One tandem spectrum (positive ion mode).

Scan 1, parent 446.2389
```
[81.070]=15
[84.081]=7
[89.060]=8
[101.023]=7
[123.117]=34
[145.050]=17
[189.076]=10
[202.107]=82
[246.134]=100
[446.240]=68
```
Main product ions: 246.134 C11H20NO5+, 202.107 C9H16NO4+. Formula only (level 4): ion C21H36NO9+; adduct uncertain. Observed at 1.7 min.

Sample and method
Source given for the study: environmental samples
MS platform: Q Exactive
Preparation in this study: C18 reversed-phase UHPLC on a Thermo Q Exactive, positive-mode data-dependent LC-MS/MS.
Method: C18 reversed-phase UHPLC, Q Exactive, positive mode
Title: EMP 500 Metabolomics
Keywords: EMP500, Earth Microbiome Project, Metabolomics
